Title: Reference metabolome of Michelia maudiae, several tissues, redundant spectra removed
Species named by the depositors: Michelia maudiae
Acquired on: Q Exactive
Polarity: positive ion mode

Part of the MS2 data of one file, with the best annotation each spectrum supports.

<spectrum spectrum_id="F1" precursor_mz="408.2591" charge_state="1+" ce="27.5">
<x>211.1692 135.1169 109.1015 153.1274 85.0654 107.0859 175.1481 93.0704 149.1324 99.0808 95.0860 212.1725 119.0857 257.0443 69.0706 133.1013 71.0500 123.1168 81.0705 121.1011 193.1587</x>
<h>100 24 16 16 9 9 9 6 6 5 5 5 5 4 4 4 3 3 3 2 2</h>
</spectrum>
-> C19H38NO8+; most likely C19H34O8 as [M+NH4]+. No structure assigned. Confidence 0.97.
Peaks: 69.0706 = C5H9+ | 85.0654 = C5H9O+ | 93.0704 = C7H9+ | 95.0860 = C7H11+ | 99.0808 = C6H11O+ | 107.0859 = C8H11+ | 109.1015 = C8H13+ | 119.0857 = C9H11+ | 135.1169 = C10H15+ | 149.1324 = C11H17+ | 153.1274 = C10H17O+ | 175.1481 = C13H19+ | 211.1692 = C13H23O2+

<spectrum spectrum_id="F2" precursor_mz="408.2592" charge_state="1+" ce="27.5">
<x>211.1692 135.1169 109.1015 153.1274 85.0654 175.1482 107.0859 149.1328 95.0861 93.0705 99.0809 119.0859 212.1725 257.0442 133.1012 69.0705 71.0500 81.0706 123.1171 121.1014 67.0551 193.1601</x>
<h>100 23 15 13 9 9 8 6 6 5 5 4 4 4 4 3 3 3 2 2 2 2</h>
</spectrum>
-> C19H38NO8+; most likely C19H34O8 as [M+NH4]+. No structure assigned. Confidence 0.96.
Peaks: 85.0654 = C5H9O+ | 93.0705 = C7H9+ | 95.0861 = C7H11+ | 99.0809 = C6H11O+ | 107.0859 = C8H11+ | 109.1015 = C8H13+ | 135.1169 = C10H15+ | 149.1328 = C11H17+ | 153.1274 = C10H17O+ | 175.1482 = C13H19+ | 211.1692 = C13H23O2+

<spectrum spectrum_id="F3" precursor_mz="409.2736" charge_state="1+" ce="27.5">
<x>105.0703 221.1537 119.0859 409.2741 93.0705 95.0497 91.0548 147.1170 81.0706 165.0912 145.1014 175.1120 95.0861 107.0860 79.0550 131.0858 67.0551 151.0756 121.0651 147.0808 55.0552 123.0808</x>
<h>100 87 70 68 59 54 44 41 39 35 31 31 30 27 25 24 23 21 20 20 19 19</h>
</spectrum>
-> C27H37O3+; most likely C27H36O3 as [M+H]+. No structure assigned. Confidence 0.81.
Chance of each structure for C27H36O3 [M+H]+: Apo-10'-violaxanthal, CC(C=CC=O)=CC=CC=C(C)C=CC=C(C)C=CC12OC1(C)CC(O)CC2(C)C 23% | CC(C=CC=O)=CC=CC=C(C)C=CC=C(C)C1C=C2C(C)(C)CC(O)CC2(C)O1 (in silico) 5% | CC(=O)CCCC(C)(C)C(=O)C=CC(C)=CC=CC(C)=CC=CC=C(C)C=CC=O 3% | not listed 69%
Peaks: 55.0552 = C4H7+ | 67.0551 = C5H7+ | 79.0550 = C6H7+ | 81.0706 = C6H9+ | 91.0548 = C7H7+ | 93.0705 = C7H9+ | 95.0497 = C6H7O+ | 95.0861 = C7H11+ | 105.0703 = C8H9+ | 107.0860 = C8H11+ | 119.0859 = C9H11+ | 121.0651 = C8H9O+ | 123.0808 = C8H11O+ | 131.0858 = C10H11+ | 145.1014 = C11H13+ | 147.0808 = C10H11O+ | 147.1170 = C11H15+ | 151.0756 = C9H11O2+ | 165.0912 = C10H13O2+ | 175.1120 = C12H15O+ | 221.1537 = C14H21O2+ | 409.2741 = C27H37O3+ (precursor)

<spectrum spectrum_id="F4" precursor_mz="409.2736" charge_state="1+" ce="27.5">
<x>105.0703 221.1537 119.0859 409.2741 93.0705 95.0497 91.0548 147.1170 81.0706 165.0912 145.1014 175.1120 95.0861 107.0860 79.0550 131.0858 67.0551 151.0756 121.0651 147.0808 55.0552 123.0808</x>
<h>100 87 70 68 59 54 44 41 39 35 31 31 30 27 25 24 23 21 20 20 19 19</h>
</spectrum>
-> C27H37O3+; most likely C27H36O3 as [M+H]+. No structure assigned. Confidence 0.81.
Chance of each structure for C27H36O3 [M+H]+: Apo-10'-violaxanthal, CC(C=CC=O)=CC=CC=C(C)C=CC=C(C)C=CC12OC1(C)CC(O)CC2(C)C 23% | CC(C=CC=O)=CC=CC=C(C)C=CC=C(C)C1C=C2C(C)(C)CC(O)CC2(C)O1 (in silico) 5% | CC(=O)CCCC(C)(C)C(=O)C=CC(C)=CC=CC(C)=CC=CC=C(C)C=CC=O 3% | not listed 69%
Peaks: 55.0552 = C4H7+ | 67.0551 = C5H7+ | 79.0550 = C6H7+ | 81.0706 = C6H9+ | 91.0548 = C7H7+ | 93.0705 = C7H9+ | 95.0497 = C6H7O+ | 95.0861 = C7H11+ | 105.0703 = C8H9+ | 107.0860 = C8H11+ | 119.0859 = C9H11+ | 121.0651 = C8H9O+ | 123.0808 = C8H11O+ | 131.0858 = C10H11+ | 145.1014 = C11H13+ | 147.0808 = C10H11O+ | 147.1170 = C11H15+ | 151.0756 = C9H11O2+ | 165.0912 = C10H13O2+ | 175.1120 = C12H15O+ | 221.1537 = C14H21O2+ | 409.2741 = C27H37O3+ (precursor)

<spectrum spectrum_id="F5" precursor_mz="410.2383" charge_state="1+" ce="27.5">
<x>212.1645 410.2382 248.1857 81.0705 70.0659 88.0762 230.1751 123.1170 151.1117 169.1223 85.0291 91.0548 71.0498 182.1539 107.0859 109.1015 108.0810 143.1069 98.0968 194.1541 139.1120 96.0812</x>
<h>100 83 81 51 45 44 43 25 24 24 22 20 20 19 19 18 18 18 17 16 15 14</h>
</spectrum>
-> The ion is C18H36NO9+. Confidence 0.98.
Peaks: 70.0659 = C4H8N+ | 71.0498 = C4H7O+ | 81.0705 = C6H9+ | 85.0291 = C4H5O2+ | 88.0762 = C4H10NO+ | 91.0548 = C7H7+ | 96.0812 = C6H10N+ | 98.0968 = C6H12N+ | 107.0859 = C8H11+ | 108.0810 = C7H10N+ | 109.1015 = C8H13+ | 123.1170 = C9H15+ | 139.1120 = C9H15O+ | 143.1069 = C8H15O2+ | 151.1117 = C10H15O+ | 169.1223 = C10H17O2+ | 182.1539 = C11H20NO+ | 194.1541 = C12H20NO+ | 212.1645 = C12H22NO2+ | 230.1751 = C12H24NO3+ | 248.1857 = C12H26NO4+ | 410.2382 = C18H36NO9+ (precursor)

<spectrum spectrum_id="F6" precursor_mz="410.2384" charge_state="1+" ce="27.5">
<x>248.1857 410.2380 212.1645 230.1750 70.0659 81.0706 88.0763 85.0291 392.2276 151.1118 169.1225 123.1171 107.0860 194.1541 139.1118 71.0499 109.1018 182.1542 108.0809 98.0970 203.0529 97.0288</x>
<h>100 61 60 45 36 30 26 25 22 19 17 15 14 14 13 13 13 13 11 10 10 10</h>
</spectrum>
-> The ion is C18H36NO9+. Class: Fatty Acyls. Confidence 0.98.
Peaks: 70.0659 = C4H8N+ | 71.0499 = C4H7O+ | 81.0706 = C6H9+ | 85.0291 = C4H5O2+ | 88.0763 = C4H10NO+ | 97.0288 = C5H5O2+ | 98.0970 = C6H12N+ | 107.0860 = C8H11+ | 108.0809 = C7H10N+ | 109.1018 = C8H13+ | 123.1171 = C9H15+ | 139.1118 = C9H15O+ | 151.1118 = C10H15O+ | 169.1225 = C10H17O2+ | 182.1542 = C11H20NO+ | 194.1541 = C12H20NO+ | 212.1645 = C12H22NO2+ | 230.1750 = C12H24NO3+ | 248.1857 = C12H26NO4+ | 392.2276 = C18H34NO8+ | 410.2380 = C18H36NO9+ (precursor)

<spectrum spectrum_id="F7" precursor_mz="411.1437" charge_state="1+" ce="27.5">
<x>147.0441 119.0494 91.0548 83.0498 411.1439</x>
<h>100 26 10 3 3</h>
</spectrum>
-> Best ion formula, uncertain: C23H23O7+. Confidence 0.86.
Peaks: 91.0548 = C7H7+ | 119.0494 = C8H7O+ | 147.0441 = C9H7O2+ | 411.1439 = C23H23O7+ (precursor)

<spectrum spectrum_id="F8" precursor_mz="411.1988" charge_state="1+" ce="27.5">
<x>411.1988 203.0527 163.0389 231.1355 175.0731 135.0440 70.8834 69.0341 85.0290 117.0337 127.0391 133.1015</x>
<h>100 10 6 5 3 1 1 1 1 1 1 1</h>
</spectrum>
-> C19H32NaO8+; most likely C19H32O8 as [M+Na]+. No structure assigned. Confidence 0.96.
Peaks: 69.0341 = C4H5O+ | 85.0290 = C4H5O2+ | 117.0337 = C8H5O+ | 127.0391 = C6H7O3+ | 133.1015 = C10H13+ | 135.0440 = C8H7O2+ | 163.0389 = C9H7O3+ | 175.0731 = C9H12NaO2+ | 203.0527 = C6H12NaO6+ | 231.1355 = C13H20NaO2+ | 411.1988 = C19H32NaO8+ (precursor)

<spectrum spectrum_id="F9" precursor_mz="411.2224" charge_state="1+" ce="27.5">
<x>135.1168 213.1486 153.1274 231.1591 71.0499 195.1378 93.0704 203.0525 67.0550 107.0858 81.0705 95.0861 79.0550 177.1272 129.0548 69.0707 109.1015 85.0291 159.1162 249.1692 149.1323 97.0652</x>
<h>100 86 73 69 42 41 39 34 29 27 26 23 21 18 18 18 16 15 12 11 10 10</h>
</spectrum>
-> C18H35O10+; most likely C18H34O10 as [M+H]+. No structure assigned. Confidence 0.98.
Peaks: 67.0550 = C5H7+ | 69.0707 = C5H9+ | 71.0499 = C4H7O+ | 79.0550 = C6H7+ | 81.0705 = C6H9+ | 85.0291 = C4H5O2+ | 93.0704 = C7H9+ | 95.0861 = C7H11+ | 97.0652 = C6H9O+ | 107.0858 = C8H11+ | 109.1015 = C8H13+ | 129.0548 = C6H9O3+ | 135.1168 = C10H15+ | 149.1323 = C11H17+ | 153.1274 = C10H17O+ | 159.1162 = C12H15+ | 177.1272 = C12H17O+ | 195.1378 = C12H19O2+ | 213.1486 = C12H21O3+ | 231.1591 = C12H23O4+ | 249.1692 = C12H25O5+

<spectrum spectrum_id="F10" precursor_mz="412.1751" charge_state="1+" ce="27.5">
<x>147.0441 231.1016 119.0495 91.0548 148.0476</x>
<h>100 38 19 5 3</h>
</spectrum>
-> Best ion formula, uncertain: C23H26NO6+. Confidence 0.83.
Peaks: 91.0548 = C7H7+ | 119.0495 = C8H7O+ | 147.0441 = C9H7O2+ | 231.1016 = C14H15O3+

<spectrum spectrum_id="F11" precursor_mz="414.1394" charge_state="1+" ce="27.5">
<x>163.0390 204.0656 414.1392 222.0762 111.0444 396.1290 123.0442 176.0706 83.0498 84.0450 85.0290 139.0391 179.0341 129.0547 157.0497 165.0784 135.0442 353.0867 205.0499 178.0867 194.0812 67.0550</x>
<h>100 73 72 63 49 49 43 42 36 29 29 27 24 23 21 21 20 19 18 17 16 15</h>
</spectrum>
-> The ion is C18H24NO10+. Confidence 0.97.
Peaks: 67.0550 = C5H7+ | 83.0498 = C5H7O+ | 84.0450 = C4H6NO+ | 85.0290 = C4H5O2+ | 111.0444 = C6H7O2+ | 123.0442 = C7H7O2+ | 129.0547 = C6H9O3+ | 135.0442 = C8H7O2+ | 139.0391 = C7H7O3+ | 157.0497 = C7H9O4+ | 163.0390 = C9H7O3+ | 165.0784 = C9H11NO2+• | 176.0706 = C10H10NO2+ | 178.0867 = C10H12NO2+ | 179.0341 = C9H7O4+ | 194.0812 = C10H12NO3+ | 204.0656 = C11H10NO3+ | 205.0499 = C11H9O4+ | 222.0762 = C11H12NO4+ | 353.0867 = C16H17O9+ | 396.1290 = C18H22NO9+ | 414.1392 = C18H24NO10+ (precursor)

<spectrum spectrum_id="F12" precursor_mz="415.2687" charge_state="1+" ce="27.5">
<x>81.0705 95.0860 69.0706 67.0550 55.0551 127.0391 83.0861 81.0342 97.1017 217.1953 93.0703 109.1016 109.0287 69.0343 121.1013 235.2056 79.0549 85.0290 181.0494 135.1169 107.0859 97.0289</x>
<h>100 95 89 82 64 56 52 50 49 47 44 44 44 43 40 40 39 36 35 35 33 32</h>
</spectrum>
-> The ion is C22H39O7+. Confidence 1.00.
Peaks: 55.0551 = C4H7+ | 67.0550 = C5H7+ | 69.0343 = C4H5O+ | 69.0706 = C5H9+ | 79.0549 = C6H7+ | 81.0342 = C5H5O+ | 81.0705 = C6H9+ | 83.0861 = C6H11+ | 85.0290 = C4H5O2+ | 93.0703 = C7H9+ | 95.0860 = C7H11+ | 97.0289 = C5H5O2+ | 97.1017 = C7H13+ | 107.0859 = C8H11+ | 109.0287 = C6H5O2+ | 109.1016 = C8H13+ | 121.1013 = C9H13+ | 127.0391 = C6H7O3+ | 135.1169 = C10H15+ | 181.0494 = C9H9O4+ | 217.1953 = C16H25+ | 235.2056 = C16H27O+
